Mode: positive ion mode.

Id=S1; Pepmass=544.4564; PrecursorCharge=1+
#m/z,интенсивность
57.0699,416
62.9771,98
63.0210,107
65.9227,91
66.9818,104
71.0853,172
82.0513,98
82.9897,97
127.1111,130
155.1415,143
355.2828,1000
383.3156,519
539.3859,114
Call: C31H62NO6+; most likely C31H58O6 as [M+NH4]+. No structure assigned. Likely class: Glycerolipids. Confidence 0.96. Retention 3.7 min. Energy setting: 40.
Assigned peaks: 383.3156: C23H43O4+ | 355.2828: C21H39O4+ | 127.1111: C8H15O+ | 71.0853: C5H11+ | 57.0699: C4H9+

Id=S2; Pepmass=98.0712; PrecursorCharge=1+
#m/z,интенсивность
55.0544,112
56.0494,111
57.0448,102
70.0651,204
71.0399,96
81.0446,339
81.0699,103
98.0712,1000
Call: Ion formula C4H8N3+; adduct and structure open. Confidence 1.00. Retention 3.8 min. Energy setting: 40.
Assigned peaks: 98.0712: C4H8N3+ (precursor) | 81.0446: C4H5N2+ | 57.0448: C2H5N2+ | 56.0494: C3H6N+

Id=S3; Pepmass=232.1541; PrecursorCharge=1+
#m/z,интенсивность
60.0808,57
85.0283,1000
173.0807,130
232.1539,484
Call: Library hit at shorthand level: CAR 4:0 | C11H22NO4 | [M]+. Compound class: acylcarnitine. Retention 3.8 min. Energy setting: 40.
Assigned peaks: 232.1539: C11H22NO4+ (precursor) | 173.0807: C8H13O4+ | 85.0283: C4H5O2+ | 60.0808: C3H10N+

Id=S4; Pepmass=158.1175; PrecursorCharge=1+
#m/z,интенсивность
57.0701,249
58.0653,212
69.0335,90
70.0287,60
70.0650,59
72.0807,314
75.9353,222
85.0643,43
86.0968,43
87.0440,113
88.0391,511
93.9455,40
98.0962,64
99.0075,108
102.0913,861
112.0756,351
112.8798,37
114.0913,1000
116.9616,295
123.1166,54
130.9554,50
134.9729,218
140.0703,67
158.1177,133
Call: Ion formula C8H16NO2+; adduct and structure open. Confidence 0.98. Retention 3.9 min. Energy setting: 40.
Assigned peaks: 158.1177: C8H16NO2+ (precursor) | 114.0913: C6H12NO+ | 112.0756: C6H10NO+ | 102.0913: C5H12NO+ | 98.0962: C6H12N+ | 88.0391: C3H6NO2+ | 87.0440: C4H7O2+ | 86.0968: C5H12N+ | 85.0643: C5H9O+ | 72.0807: C4H10N+ | 70.0650: C4H8N+ | 70.0287: C3H4NO+ | 69.0335: C4H5O+ | 58.0653: C3H8N+ | 57.0701: C4H9+

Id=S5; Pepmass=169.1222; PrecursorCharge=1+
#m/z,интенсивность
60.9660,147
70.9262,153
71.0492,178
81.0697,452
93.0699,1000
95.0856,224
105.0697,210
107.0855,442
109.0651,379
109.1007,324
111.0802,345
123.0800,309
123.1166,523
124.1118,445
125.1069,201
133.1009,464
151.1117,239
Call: C10H17O2+; most likely C10H16O2 as [M+H]+. No structure assigned. Likely class: Lactones. Confidence 0.97. Retention 3.9 min. Energy setting: 40.
Assigned peaks: 151.1117: C10H15O+ | 133.1009: C10H13+ | 123.1166: C9H15+ | 123.0800: C8H11O+ | 111.0802: C7H11O+ | 109.1007: C8H13+ | 109.0651: C7H9O+ | 107.0855: C8H11+ | 105.0697: C8H9+ | 95.0856: C7H11+ | 93.0699: C7H9+ | 81.0697: C6H9+ | 71.0492: C4H7O+

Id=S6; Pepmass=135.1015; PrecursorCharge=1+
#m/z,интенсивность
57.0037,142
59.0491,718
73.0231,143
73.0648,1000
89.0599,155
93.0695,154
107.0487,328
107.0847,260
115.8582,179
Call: C6H15O3+; most likely C6H14O3 as [M+H]+. No structure assigned. Likely class: Organooxygen compounds. Confidence 0.91. Retention 4.0 min. Energy setting: 40.
Ranked candidates for C6H14O3 [M+H]+: 2-(2-Ethoxyethoxy)ethanol, CCOCCOCCO 0.26 | other 0.74
Assigned peaks: 89.0599: C4H9O2+ | 73.0648: C4H9O+ | 59.0491: C3H7O+

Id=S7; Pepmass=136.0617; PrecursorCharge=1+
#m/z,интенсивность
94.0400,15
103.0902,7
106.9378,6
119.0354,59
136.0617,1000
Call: Ion formula C5H6N5+; adduct and structure open. Likely class: Imidazopyrimidines. Confidence 1.00. Retention 4.1 min. Energy setting: 40.
Assigned peaks: 136.0617: C5H6N5+ (precursor) | 119.0354: C5H3N4+ | 94.0400: C4H4N3+

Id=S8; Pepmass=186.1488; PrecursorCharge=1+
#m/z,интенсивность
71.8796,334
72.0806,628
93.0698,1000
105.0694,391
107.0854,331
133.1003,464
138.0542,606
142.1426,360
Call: Ion formula C10H20NO2+; adduct and structure open. Confidence 1.00. Retention 4.1 min. Energy setting: 40.
Ranked candidates for C10H16O2 [M+NH4]+: Jasmine lactone, CCC=CCC1CCCC(=O)O1 0.15 | other 0.85
Assigned peaks: 133.1003: C10H13+ | 107.0854: C8H11+ | 105.0694: C8H9+ | 93.0698: C7H9+ | 72.0806: C4H10N+

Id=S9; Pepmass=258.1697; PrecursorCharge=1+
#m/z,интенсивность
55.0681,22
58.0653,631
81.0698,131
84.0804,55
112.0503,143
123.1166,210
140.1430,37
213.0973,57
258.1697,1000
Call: C13H24NO4+; most likely C13H23NO4 as [M+H]+. No structure assigned. Confidence 0.98. Retention 4.2 min. Energy setting: 40.
Ranked candidates for C13H23NO4 [M+H]+: 4-oxo-4-(2,2,6,6-tetramethylpiperidin-4-yl)oxybutanoic acid, CC1(C)CC(OC(=O)CCC(=O)O)CC(C)(C)N1 0.39 | COC(=O)CC(=O)OC1CC(C)(C)NC(C)(C)C1 0.07 | other 0.54
Assigned peaks: 258.1697: C13H24NO4+ (precursor) | 140.1430: C9H18N+ | 123.1166: C9H15+ | 84.0804: C5H10N+ | 81.0698: C6H9+ | 58.0653: C3H8N+

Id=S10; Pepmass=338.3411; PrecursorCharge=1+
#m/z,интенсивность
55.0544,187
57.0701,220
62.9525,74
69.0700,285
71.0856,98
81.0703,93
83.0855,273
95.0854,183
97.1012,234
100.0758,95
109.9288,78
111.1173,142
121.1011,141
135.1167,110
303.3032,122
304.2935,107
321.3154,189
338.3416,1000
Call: Ion formula C22H44NO+; adduct and structure open. Confidence 1.00. Retention 4.3 min. Energy setting: 40.
Assigned peaks: 338.3416: C22H44NO+ (precursor) | 321.3154: C22H41O+ | 303.3032: C22H39+ | 135.1167: C10H15+ | 121.1011: C9H13+ | 111.1173: C8H15+ | 100.0758: C5H10NO+ | 97.1012: C7H13+ | 95.0854: C7H11+ | 83.0855: C6H11+ | 81.0703: C6H9+ | 71.0856: C5H11+ | 69.0700: C5H9+ | 57.0701: C4H9+ | 55.0544: C4H7+

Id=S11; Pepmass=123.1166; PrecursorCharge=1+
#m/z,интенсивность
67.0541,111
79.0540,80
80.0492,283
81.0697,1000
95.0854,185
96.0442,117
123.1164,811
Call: Ion formula C9H15+; adduct and structure open. Confidence 1.00. Retention 4.3 min. Energy setting: 40.
Assigned peaks: 123.1164: C9H15+ (precursor) | 95.0854: C7H11+ | 81.0697: C6H9+ | 79.0540: C6H7+ | 67.0541: C5H7+

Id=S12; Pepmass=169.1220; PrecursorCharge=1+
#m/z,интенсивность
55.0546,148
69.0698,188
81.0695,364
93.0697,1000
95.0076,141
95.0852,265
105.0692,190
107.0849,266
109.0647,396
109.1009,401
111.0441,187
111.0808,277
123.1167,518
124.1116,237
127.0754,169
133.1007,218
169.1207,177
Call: Ion formula C10H17O2+; adduct and structure open. Likely class: Lactones. Confidence 1.00. Retention 4.3 min. Energy setting: 40.
Assigned peaks: 169.1207: C10H17O2+ (precursor) | 133.1007: C10H13+ | 127.0754: C7H11O2+ | 123.1167: C9H15+ | 111.0808: C7H11O+ | 111.0441: C6H7O2+ | 109.1009: C8H13+ | 109.0647: C7H9O+ | 107.0849: C8H11+ | 105.0692: C8H9+ | 95.0852: C7H11+ | 93.0697: C7H9+ | 81.0695: C6H9+ | 69.0698: C5H9+ | 55.0546: C4H7+

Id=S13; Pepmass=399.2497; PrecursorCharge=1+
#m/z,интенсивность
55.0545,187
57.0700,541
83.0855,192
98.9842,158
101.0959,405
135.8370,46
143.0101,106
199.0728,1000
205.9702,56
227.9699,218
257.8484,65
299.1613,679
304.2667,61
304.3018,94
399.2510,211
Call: [M+H]+ of C18H39O7P: Tri(butoxyethyl)phosphate, CCCCOCCOP(=O)(OCCOCCCC)OCCOCCCC, or an isomer much like it. Likely class: Organic phosphoric acids and derivatives. Confidence 0.94. Retention 4.4 min. Energy setting: 40.
Ranked candidates for C18H39O7P [M+H]+: Tri(butoxyethyl)phosphate, CCCCOCCOP(=O)(OCCOCCCC)OCCOCCCC 0.48 | other 0.52
Assigned peaks: 399.2510: C18H40O7P+ (precursor) | 299.1613: C12H28O6P+ | 199.0728: C6H16O5P+ | 143.0101: C2H8O5P+ | 101.0959: C6H13O+ | 98.9842: H4O4P+ | 83.0855: C6H11+ | 57.0700: C4H9+ | 55.0545: C4H7+

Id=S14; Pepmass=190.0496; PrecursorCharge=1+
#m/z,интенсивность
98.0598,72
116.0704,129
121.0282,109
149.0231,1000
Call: Ion formula C10H8NO3+; adduct and structure open. Confidence 0.99. Retention 4.4 min. Energy setting: 40.
Assigned peaks: 149.0231: C8H5O3+ | 121.0282: C7H5O2+

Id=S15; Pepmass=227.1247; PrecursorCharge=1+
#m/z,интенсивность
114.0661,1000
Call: Ion formula C8H15N6O2+; adduct and structure open. Confidence 0.99. Retention 4.5 min. Energy setting: 40.
Assigned peaks: 114.0661: C4H8N3O+

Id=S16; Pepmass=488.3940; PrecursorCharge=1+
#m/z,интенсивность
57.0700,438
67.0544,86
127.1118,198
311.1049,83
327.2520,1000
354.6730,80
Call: Ion formula C27H54NO6+; adduct and structure open. Likely class: Glycerolipids. Confidence 1.00. Retention 4.6 min. Energy setting: 40.
Assigned peaks: 327.2520: C19H35O4+ | 127.1118: C8H15O+ | 67.0544: C5H7+ | 57.0700: C4H9+

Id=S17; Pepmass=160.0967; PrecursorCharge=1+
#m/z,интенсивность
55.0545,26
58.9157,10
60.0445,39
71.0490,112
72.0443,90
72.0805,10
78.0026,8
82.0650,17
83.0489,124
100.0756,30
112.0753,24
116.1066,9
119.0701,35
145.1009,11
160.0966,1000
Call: Ion formula C7H14NO3+; adduct and structure open. Confidence 1.00. Retention 4.6 min. Energy setting: 40.
Assigned peaks: 160.0966: C7H14NO3+ (precursor) | 119.0701: C5H11O3+ | 116.1066: C6H14NO+ | 112.0753: C6H10NO+ | 100.0756: C5H10NO+ | 83.0489: C5H7O+ | 82.0650: C5H8N+ | 72.0805: C4H10N+ | 72.0443: C3H6NO+ | 71.0490: C4H7O+ | 60.0445: C2H6NO+ | 55.0545: C4H7+

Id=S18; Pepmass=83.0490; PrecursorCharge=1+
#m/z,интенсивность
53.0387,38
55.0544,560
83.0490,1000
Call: Ion formula C5H7O+; adduct and structure open. Confidence 1.00. Retention 4.7 min. Energy setting: 40.
Assigned peaks: 83.0490: C5H7O+ (precursor) | 55.0544: C4H7+ | 53.0387: C4H5+

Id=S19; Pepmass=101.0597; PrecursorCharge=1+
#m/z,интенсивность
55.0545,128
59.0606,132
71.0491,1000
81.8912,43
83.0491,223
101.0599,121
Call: Ion formula C5H9O2+; adduct and structure open. Possibly formed in the source. Confidence 1.00. Retention 4.7 min. Energy setting: 40.
Assigned peaks: 101.0599: C5H9O2+ (precursor) | 83.0491: C5H7O+ | 71.0491: C4H7O+ | 55.0545: C4H7+

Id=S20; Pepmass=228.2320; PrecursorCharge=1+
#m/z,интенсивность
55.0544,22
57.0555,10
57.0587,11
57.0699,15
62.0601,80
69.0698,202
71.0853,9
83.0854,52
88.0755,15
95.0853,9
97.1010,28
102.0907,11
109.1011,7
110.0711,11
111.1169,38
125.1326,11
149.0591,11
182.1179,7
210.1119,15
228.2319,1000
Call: C14H30NO+; most likely C14H29NO as [M+H]+. No structure assigned. Confidence 0.96. Retention 4.7 min. Energy setting: 40.
Assigned peaks: 228.2319: C14H30NO+ (precursor) | 125.1326: C9H17+ | 111.1169: C8H15+ | 102.0907: C5H12NO+ | 97.1010: C7H13+ | 95.0853: C7H11+ | 88.0755: C4H10NO+ | 83.0854: C6H11+ | 71.0853: C5H11+ | 69.0698: C5H9+ | 62.0601: C2H8NO+ | 57.0699: C4H9+ | 55.0544: C4H7+

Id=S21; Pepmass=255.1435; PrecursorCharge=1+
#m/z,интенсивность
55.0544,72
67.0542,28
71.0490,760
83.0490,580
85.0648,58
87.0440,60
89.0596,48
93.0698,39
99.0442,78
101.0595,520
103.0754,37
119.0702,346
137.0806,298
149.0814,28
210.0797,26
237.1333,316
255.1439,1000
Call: C10H23O7+; most likely C10H22O7 as [M+H]+. No structure assigned. Likely class: Organooxygen compounds. Confidence 0.98. Retention 4.8 min. Energy setting: 40.
Ranked candidates for C10H22O7 [M+H]+: Dipentaerythritol, OCC(CO)(CO)COCC(CO)(CO)CO 0.46 | other 0.54
Assigned peaks: 255.1439: C10H23O7+ (precursor) | 237.1333: C10H21O6+ | 137.0806: C5H13O4+ | 119.0702: C5H11O3+ | 103.0754: C5H11O2+ | 101.0595: C5H9O2+ | 99.0442: C5H7O2+ | 93.0698: C7H9+ | 89.0596: C4H9O2+ | 87.0440: C4H7O2+ | 85.0648: C5H9O+ | 83.0490: C5H7O+ | 71.0490: C4H7O+ | 55.0544: C4H7+

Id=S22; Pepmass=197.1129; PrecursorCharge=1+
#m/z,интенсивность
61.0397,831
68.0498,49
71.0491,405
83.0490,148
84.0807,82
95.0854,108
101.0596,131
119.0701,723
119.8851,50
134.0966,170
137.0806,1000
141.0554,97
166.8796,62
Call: Tentative composition C6H17N2O5+. Confidence 0.74. Retention 4.8 min. Energy setting: 40.
Assigned peaks: 137.0806: C5H13O4+ | 119.0701: C5H11O3+ | 101.0596: C5H9O2+ | 84.0807: C5H10N+ | 83.0490: C5H7O+ | 71.0491: C4H7O+ | 68.0498: C4H6N+

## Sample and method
Acquired on: Thermo Q Exactive HF-X Orbitrap
Method: data-dependent MS/MS, positive mode
Run type: pooled QC
This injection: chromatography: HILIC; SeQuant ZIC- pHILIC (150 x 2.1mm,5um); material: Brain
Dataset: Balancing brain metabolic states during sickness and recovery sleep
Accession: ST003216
